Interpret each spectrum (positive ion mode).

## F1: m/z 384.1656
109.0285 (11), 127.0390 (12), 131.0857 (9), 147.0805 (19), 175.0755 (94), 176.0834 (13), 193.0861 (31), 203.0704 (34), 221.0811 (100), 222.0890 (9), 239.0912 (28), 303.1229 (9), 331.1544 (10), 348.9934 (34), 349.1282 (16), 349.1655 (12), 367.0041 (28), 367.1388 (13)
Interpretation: Ion C18H26NO8+, likely [M+NH4]+ of C18H22O8; structure open. (p = 0.98). Retention 300 s.
Peaks: 109.0285 C6H5O2+; 127.0390 C6H7O3+; 131.0857 C10H11+; 147.0805 C10H11O+; 175.0755 C11H11O2+; 176.0834 C11H12O2+•; 193.0861 C11H13O3+; 203.0704 C12H11O3+; 221.0811 C12H13O4+; 239.0912 C12H15O5+; 303.1229 C17H19O5+; 349.1282 C18H21O7+; 367.1388 C18H23O8+

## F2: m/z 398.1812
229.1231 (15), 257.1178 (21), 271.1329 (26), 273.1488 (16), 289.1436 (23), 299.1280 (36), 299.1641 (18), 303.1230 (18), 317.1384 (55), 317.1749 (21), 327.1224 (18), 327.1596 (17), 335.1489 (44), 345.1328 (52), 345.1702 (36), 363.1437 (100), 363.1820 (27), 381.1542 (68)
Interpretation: Ion C19H28NO8+, likely [M+NH4]+ of C19H24O8; structure open. (p = 0.98). Retention 300 s.
Peaks: 229.1231 C15H17O2+; 257.1178 C16H17O3+; 271.1329 C17H19O3+; 273.1488 C17H21O3+; 289.1436 C17H21O4+; 299.1280 C18H19O4+; 303.1230 C17H19O5+; 317.1384 C18H21O5+; 327.1224 C19H19O5+; 335.1489 C18H23O6+; 345.1328 C19H21O6+; 363.1437 C19H23O7+; 381.1542 C19H25O8+

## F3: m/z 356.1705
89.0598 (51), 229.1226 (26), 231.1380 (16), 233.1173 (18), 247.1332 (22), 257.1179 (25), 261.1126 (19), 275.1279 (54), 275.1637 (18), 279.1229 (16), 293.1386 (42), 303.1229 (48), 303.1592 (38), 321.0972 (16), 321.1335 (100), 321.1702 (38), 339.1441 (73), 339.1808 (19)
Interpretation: Ion C17H26NO7+, likely [M+NH4]+ of C17H22O7; structure open. (p = 0.98). Retention 302 s.
Peaks: 89.0598 C4H9O2+; 229.1226 C15H17O2+; 231.1380 C15H19O2+; 233.1173 C14H17O3+; 247.1332 C15H19O3+; 257.1179 C16H17O3+; 261.1126 C15H17O4+; 275.1279 C16H19O4+; 279.1229 C15H19O5+; 293.1386 C16H21O5+; 303.1229 C17H19O5+; 321.1335 C17H21O6+; 339.1441 C17H23O7+

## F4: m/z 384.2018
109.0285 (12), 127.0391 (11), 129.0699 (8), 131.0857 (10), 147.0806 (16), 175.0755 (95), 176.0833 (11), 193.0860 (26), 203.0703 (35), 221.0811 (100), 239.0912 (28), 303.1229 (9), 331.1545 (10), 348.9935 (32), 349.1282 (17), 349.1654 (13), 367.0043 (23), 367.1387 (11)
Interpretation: Ion C19H30NO7+, likely [M+NH4]+ of C19H26O7; structure open. (p = 0.96). Retention 302 s.
Peaks: 109.0285 C6H5O2+; 127.0391 C6H7O3+; 129.0699 C10H9+; 131.0857 C10H11+; 147.0806 C10H11O+; 175.0755 C11H11O2+; 176.0833 C11H12O2+•; 193.0860 C11H13O3+; 203.0703 C12H11O3+; 221.0811 C12H13O4+; 239.0912 C12H15O5+; 303.1229 C17H19O5+; 331.1545 C19H23O5+; 349.1654 C19H25O6+

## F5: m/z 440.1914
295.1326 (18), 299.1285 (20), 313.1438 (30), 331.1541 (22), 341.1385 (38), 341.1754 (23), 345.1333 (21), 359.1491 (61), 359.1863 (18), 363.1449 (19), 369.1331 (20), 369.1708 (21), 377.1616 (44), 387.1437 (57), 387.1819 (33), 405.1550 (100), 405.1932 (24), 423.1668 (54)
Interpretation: Ion C21H30NO9+, likely [M+NH4]+ of C21H26O9; structure open. (p = 0.97). Retention 302 s.
Peaks: 295.1326 C19H19O3+; 299.1285 C18H19O4+; 313.1438 C19H21O4+; 331.1541 C19H23O5+; 341.1385 C20H21O5+; 345.1333 C19H21O6+; 359.1491 C20H23O6+; 363.1449 C19H23O7+; 369.1331 C21H21O6+; 387.1437 C21H23O7+; 405.1550 C21H25O8+

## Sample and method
Source given for the study: Ocean Environmental Samples
Acquired on: Q Exactive
Method: Q Exactive LC-MS
Data set: 220420 PlumesBlooms EnvMetabOrbi
